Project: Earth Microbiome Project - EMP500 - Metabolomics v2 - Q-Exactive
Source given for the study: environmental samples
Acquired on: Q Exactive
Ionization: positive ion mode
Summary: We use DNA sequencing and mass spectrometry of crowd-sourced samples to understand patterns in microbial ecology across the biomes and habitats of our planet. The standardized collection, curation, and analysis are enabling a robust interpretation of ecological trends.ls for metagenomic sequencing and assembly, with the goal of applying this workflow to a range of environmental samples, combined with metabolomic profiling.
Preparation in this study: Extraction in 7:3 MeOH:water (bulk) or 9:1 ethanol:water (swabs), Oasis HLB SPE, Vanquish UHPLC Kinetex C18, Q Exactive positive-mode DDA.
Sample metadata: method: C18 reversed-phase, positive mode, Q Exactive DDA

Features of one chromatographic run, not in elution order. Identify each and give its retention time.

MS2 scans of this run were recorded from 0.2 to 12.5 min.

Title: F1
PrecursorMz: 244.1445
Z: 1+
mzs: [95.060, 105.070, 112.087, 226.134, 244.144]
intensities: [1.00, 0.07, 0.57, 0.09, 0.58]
label: ["C5H7N2+", "C8H9+", "C5H10N3+", "C14H16N3+", "C14H18N3O+ (precursor)"]
C14H18N3O+; most likely C14H17N3O as [M+H]+. No structure assigned. Eluted at 124 s.

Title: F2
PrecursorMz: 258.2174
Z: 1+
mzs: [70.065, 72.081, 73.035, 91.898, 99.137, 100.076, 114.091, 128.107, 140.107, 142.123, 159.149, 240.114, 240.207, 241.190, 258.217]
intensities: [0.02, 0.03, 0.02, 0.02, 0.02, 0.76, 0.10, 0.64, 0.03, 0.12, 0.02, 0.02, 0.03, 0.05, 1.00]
label: [null, null, null, null, null, "C5H10NO+", "C6H12NO+", "C7H14NO+", null, "C8H16NO+", null, null, null, "C13H25N2O2+", "C13H28N3O2+ (precursor)"]
C13H28N3O2+; most likely C13H27N3O2 as [M+H]+. No structure assigned. Eluted at 28 s.
Ranked candidates for C13H27N3O2 [M+H]+: CCCC(=O)NCCCCNCCCNC(C)=O (in silico): 12% | CCCC(=O)NCCCNCCCCNC(C)=O (in silico): 7% | something else: 81%

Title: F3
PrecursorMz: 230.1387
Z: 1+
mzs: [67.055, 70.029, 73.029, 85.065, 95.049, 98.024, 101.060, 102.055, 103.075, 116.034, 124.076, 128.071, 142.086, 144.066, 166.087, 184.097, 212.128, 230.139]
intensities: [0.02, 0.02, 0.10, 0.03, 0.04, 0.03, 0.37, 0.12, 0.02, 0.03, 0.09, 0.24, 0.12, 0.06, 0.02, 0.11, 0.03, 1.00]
label: ["C5H7+", "C3H4NO+", "C3H5O2+", "C5H9O+", "C6H7O+", "C4H4NO2+", "C5H9O2+", "C4H8NO2+", "C5H11O2+", "C4H6NO3+", "C7H10NO+", "C6H10NO2+", "C7H12NO2+", "C6H10NO3+", "C9H12NO2+", "C9H14NO3+", "C11H18NO3+", "C11H20NO4+ (precursor)"]
Ion formula C11H20NO4+; adduct and structure open. Eluted at 154 s.

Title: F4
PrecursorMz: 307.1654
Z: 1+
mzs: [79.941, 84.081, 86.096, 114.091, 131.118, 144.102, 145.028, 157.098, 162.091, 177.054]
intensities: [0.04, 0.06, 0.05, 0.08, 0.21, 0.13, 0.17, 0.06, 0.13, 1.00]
label: [null, null, null, "C6H12NO+ (*CCCCNC(C)=O)", "C6H15N2O+ (*NCCCCNC(C)=O)", null, "C9H5O2+", "C7H13N2O2+ (*C(=O)NCCCCNC(C)=O)", null, "C10H9O3+ feruloyl acylium"]
C16H22N2O4, seen as [M+H]+. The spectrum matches N-(4-acetamidobutyl)-3-(4-hydroxy-3-methoxyphenyl)prop-2-enamide, COc1cc(C=CC(=O)NCCCCNC(C)=O)ccc1O (MSI level 2). Eluted at 159 s.

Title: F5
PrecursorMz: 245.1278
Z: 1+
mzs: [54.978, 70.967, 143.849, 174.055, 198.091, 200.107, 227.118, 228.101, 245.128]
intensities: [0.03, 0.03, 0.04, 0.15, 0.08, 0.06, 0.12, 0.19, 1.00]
label: [null, null, null, "C10H8NO2+", "C13H12NO+", "C13H14NO+", "C14H15N2O+", "C14H14NO2+", "C14H17N2O2+ (precursor)"]
C14H17N2O2+; most likely C14H16N2O2 as [M+H]+. No structure assigned. Eluted at 146 s.

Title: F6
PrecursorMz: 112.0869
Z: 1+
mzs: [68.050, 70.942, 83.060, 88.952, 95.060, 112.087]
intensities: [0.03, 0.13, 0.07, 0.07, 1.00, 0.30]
label: [null, null, "C4H7N2+", null, "C5H7N2+", "C5H10N3+ (precursor)"]
Ion formula C5H10N3+; adduct and structure open. Class: Organonitrogen compounds. Eluted at 39 s.

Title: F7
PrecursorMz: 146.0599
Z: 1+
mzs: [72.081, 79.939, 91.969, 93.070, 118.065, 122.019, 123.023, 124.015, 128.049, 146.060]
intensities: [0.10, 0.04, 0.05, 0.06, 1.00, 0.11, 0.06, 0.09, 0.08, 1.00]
label: [null, null, null, null, "C8H8N+", null, null, null, "C9H6N+", "C9H8NO+ (precursor)"]
Ion formula C9H8NO+; adduct and structure open. Class: Indoles and derivatives. Eluted at 54 s.

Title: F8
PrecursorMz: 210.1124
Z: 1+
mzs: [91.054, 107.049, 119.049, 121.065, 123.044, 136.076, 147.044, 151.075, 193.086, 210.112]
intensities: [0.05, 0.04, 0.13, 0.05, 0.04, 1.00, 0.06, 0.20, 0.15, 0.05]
label: ["C7H7+ benzyl/tropylium", "C7H7O+ hydroxybenzyl", "C8H7O+", "C8H9O+", "C7H7O2+", "C8H10NO+ tyrosine immonium", "C9H7O2+", "C9H11O2+", "C11H13O3+", "C11H16NO3+ (precursor)"]
[M+H]+ of Tyrosine ethyl ester (C11H15NO3); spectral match. CCOC(=O)C(N)Cc1ccc(O)cc1 Regioisomers cannot be ruled out by MS2. Eluted at 81 s.

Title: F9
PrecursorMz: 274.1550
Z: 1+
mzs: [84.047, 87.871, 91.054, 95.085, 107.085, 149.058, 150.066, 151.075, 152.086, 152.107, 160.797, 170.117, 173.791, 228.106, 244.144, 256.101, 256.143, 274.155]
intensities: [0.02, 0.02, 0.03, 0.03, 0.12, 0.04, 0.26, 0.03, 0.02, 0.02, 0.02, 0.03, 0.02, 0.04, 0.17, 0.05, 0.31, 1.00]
label: [null, null, "C7H7+", "C7H11+", "C8H11+", "C7H7N3O+•", "C7H8N3O+", "C9H11O2+", null, "C9H14NO+", null, "C9H16NO2+", null, null, "C14H18N3O+", null, "C15H18N3O+", "C15H20N3O2+ (precursor)"]
C15H20N3O2+; most likely C15H19N3O2 as [M+H]+. No structure assigned. Eluted at 139 s.
Ranked candidates for C15H19N3O2 [M+H]+: O=c1[nH]c2ccc(NC3CCOC34CCCC4)cc2[nH]1 (in silico): 12% | CC1(C)C(Nc2ccc3[nH]c(=O)[nH]c3c2)C2CCOC21: 3% | something else: 85%

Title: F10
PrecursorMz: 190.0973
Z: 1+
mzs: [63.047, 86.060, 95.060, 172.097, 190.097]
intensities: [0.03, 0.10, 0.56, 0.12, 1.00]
label: [null, "C4H8NO+", "C5H7N2+", null, "C10H12N3O+ (precursor)"]
C10H12N3O+; most likely C10H11N3O as [M+H]+. No structure assigned. Eluted at 30 s.

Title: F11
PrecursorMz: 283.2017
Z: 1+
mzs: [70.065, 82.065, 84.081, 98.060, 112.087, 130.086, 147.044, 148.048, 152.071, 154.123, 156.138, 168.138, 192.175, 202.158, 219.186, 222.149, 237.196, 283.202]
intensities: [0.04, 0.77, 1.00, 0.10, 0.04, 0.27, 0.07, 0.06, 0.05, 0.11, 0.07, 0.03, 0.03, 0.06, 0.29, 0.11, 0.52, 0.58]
label: ["C4H8N+", "C5H8N+", "C5H10N+", "C5H8NO+", null, "C6H12NO2+", "C9H7O2+", null, "C8H10NO2+", "C9H16NO+", "C9H18NO+", null, null, "C14H20N+", "C14H23N2+", "C13H20NO2+", "C14H25N2O+", "C15H27N2O3+ (precursor)"]
Ion formula C15H27N2O3+; adduct and structure open. Eluted at 179 s.

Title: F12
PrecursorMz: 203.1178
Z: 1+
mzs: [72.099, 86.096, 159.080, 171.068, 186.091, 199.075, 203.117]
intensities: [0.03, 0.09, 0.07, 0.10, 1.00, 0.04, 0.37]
label: [null, null, "C11H11O+", "C11H9NO+•", "C12H12NO+", null, "C12H15N2O+ (precursor)"]
Ion formula C12H15N2O+; adduct and structure open. Eluted at 40 s.

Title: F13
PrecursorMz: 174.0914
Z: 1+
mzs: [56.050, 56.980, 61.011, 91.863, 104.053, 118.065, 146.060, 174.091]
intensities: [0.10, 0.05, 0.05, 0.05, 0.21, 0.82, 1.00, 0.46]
label: ["C3H6N+", null, null, null, null, "C8H8N+", "C9H8NO+", "C11H12NO+ (precursor)"]
Ion formula C11H12NO+; adduct and structure open. Possibly formed in the source. Eluted at 179 s.

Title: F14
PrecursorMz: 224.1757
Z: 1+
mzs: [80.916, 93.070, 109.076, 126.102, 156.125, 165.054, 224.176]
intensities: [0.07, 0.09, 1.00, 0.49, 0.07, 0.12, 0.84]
label: [null, "C7H9+", "C6H9N2+", "C6H12N3+", null, null, "C12H22N3O+ (precursor)"]
C12H22N3O+; most likely C12H21N3O as [M+H]+. No structure assigned. Eluted at 125 s.

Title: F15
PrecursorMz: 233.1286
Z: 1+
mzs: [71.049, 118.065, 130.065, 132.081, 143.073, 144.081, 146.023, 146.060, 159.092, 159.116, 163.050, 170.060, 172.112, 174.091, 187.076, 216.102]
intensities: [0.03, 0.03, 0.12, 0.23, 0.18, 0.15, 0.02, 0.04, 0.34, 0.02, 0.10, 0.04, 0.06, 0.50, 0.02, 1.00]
label: [null, "C8H8N+ (*c1c[nH]c2ccccc12)", "C9H8N+ indolylmethyl (quinolinium)", "C9H10N+ (*Cc1c[nH]c2ccccc12)", "C10H9N+•", "C10H10N+", null, "C9H8NO+", "C10H11N2+ tryptophan immonium", null, null, "C11H8NO+", "C12H14N+", "C11H12NO+", null, "C13H14NO2+"]
[M+H]+ of Tryptophan ethyl ester (C13H16N2O2); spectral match. CCOC(=O)C(N)Cc1c[nH]c2ccccc12. Belongs to Organic acids and derivatives > Carboxylic acids and derivatives. Eluted at 179 s.

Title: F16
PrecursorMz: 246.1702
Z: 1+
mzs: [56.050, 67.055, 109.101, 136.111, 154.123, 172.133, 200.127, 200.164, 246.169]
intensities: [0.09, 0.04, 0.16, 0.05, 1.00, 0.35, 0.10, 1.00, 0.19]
label: ["C3H6N+", "C5H7+", "C8H13+", "C9H14N+", "C9H16NO+", "C9H18NO2+", "C10H18NO3+", "C11H22NO2+", "C12H24NO4+ (precursor)"]
Ion formula C12H24NO4+; adduct and structure open. Eluted at 183 s.

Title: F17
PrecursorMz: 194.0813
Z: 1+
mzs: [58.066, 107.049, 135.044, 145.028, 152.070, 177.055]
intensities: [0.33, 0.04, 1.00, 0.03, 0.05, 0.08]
label: ["C3H8N+", "C7H7O+", "C8H7O2+", null, "C8H10NO2+", "C10H9O3+"]
Ion formula C10H12NO3+; adduct and structure open. Eluted at 128 s.
Ranked candidates for C10H11NO3 [M+H]+: Phenylacetylglycine, O=C(O)CNC(=O)Cc1ccccc1: 22% | something else: 78%

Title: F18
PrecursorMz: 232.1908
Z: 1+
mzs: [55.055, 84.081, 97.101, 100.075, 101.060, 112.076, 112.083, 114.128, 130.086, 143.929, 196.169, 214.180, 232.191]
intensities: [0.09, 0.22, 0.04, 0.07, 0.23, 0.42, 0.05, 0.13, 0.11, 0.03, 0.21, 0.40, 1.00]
label: ["C4H7+", "C5H10N+", "C7H13+", "C5H10NO+", "C5H9O2+", "C6H10NO+", null, "C7H16N+", "C6H12NO2+", null, "C12H22NO+", "C12H24NO2+", "C12H26NO3+ (precursor)"]
C12H26NO3+; most likely C12H25NO3 as [M+H]+. No structure assigned. Eluted at 161 s.

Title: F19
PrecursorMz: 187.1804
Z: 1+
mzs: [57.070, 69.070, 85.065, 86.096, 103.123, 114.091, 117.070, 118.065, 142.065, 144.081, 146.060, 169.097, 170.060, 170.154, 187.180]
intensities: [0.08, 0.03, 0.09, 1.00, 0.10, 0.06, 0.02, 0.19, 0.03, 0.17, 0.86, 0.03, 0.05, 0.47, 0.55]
label: ["C4H9+", null, "C5H9O+", "C5H12N+", "C5H15N2+", "C6H12NO+", null, null, null, null, null, null, null, "C10H20NO+", "C10H23N2O+ (precursor)"]
C10H23N2O+; most likely C10H22N2O as [M+H]+. No structure assigned. Class: Carboximidic acids and derivatives. Eluted at 54 s.
Ranked candidates for C10H22N2O [M+H]+: C5:0 Cadaverine, CCCCC(=O)NCCCCCN (in silico): 8% | N-(5-aminopentyl)-3-methylbutanamide, CC(C)CC(=O)NCCCCCN (in silico): 4% | something else: 88%

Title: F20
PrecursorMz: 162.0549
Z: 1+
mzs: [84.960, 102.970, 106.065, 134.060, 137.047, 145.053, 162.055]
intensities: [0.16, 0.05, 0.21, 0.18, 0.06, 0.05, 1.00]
label: [null, null, "C7H8N+", "C8H8NO+", "C7H7NO2+•", null, "C9H8NO2+ (precursor)"]
Ion formula C9H8NO2+; adduct and structure open. Eluted at 139 s.
Ranked candidates for C9H7NO2 [M+H]+: 1-Methylisatin, CN1C(=O)C(=O)c2ccccc21: 41% | Cn1c2occc2c2ccoc21: 3% | something else: 56%

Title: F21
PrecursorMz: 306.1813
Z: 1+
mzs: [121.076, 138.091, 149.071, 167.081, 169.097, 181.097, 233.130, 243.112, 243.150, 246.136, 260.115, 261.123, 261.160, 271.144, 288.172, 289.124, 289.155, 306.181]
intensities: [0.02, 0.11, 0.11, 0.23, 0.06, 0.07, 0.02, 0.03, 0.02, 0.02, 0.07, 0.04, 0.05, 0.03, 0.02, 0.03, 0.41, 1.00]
label: ["C7H9N2+", "C8H12NO+", "C8H9N2O+", "C8H11N2O2+", "C8H13N2O2+", "C9H13N2O2+", null, "C14H15N2O2+", null, null, "C14H16N2O3+•", "C14H17N2O3+", "C15H21N2O2+", "C16H19N2O2+", null, null, "C16H21N2O3+", "C16H24N3O3+ (precursor)"]
Tentative composition C16H24N3O3+. Eluted at 173 s.

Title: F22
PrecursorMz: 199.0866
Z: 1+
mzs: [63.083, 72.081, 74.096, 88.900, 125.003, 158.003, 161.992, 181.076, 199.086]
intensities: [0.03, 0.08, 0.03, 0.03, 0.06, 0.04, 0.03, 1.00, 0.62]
label: [null, null, null, null, null, null, null, "C12H9N2+", "C12H11N2O+ (precursor)"]
C12H11N2O+; most likely C12H10N2O as [M+H]+. No structure assigned. Eluted at 147 s.
Ranked candidates for C12H10N2O [M+H]+: OCc1nccc2c1[nH]c1ccccc12: 18% | 9H-pyrido[3,4-b]indol-3-ylmethanol, OCc1cc2c(cn1)[nH]c1ccccc12: 9% | something else: 73%

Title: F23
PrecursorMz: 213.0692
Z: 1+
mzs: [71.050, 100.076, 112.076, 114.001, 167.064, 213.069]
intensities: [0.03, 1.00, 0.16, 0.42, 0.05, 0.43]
label: [null, "C5H10NO+", "C6H10NO+", "C4H4NOS+", "C8H11N2S+", "C9H13N2O2S+ (precursor)"]
C9H13N2O2S+; most likely C9H12N2O2S as [M+H]+. No structure assigned. Eluted at 137 s.

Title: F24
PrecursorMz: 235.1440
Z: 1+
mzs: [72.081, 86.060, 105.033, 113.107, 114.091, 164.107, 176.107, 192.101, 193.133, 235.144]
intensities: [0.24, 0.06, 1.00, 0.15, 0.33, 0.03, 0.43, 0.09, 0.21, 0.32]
label: ["C4H10N+", "C4H8NO+", "C7H5O+", "C6H13N2+", "C6H12NO+", null, "C11H14NO+", "C11H14NO2+", "C11H17N2O+", "C13H19N2O2+ (precursor)"]
C13H19N2O2+; most likely C13H18N2O2 as [M+H]+. No structure assigned. Eluted at 162 s.
Ranked candidates for C13H18N2O2 [M+H]+: CC(=O)NCCCCNC(=O)c1ccccc1 (in silico): 23% | something else: 77%

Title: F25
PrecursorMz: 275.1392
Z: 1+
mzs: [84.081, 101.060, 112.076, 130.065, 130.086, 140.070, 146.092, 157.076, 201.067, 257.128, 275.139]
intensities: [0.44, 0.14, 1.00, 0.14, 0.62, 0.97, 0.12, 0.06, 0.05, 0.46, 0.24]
label: ["C5H10N+", "C5H9O2+", "C6H10NO+", "C9H8N+", "C6H12NO2+", "C7H10NO2+", null, "C10H9N2+", null, "C15H17N2O2+", "C15H19N2O3+ (precursor)"]
C15H19N2O3+; most likely C15H18N2O3 as [M+H]+. No structure assigned. Eluted at 151 s.
Ranked candidates for C15H18N2O3 [M+H]+: O=C(O)CCCCNCC(=O)c1c[nH]c2ccccc12 (in silico): 10% | something else: 90%

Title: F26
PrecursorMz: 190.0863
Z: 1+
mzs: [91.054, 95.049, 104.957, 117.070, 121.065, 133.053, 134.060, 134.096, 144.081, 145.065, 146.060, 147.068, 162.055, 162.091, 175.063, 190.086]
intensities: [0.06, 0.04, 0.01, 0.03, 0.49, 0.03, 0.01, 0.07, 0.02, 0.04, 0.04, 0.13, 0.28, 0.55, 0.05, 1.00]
label: ["C7H7+", "C6H7O+", null, "C9H9+", "C8H9O+", null, null, "C9H12N+", null, "C10H9O+", "C9H8NO+", "C9H9NO+•", "C9H8NO2+", "C10H12NO+", null, "C11H12NO2+ (precursor)"]
Ion formula C11H12NO2+; adduct and structure open. Eluted at 188 s.
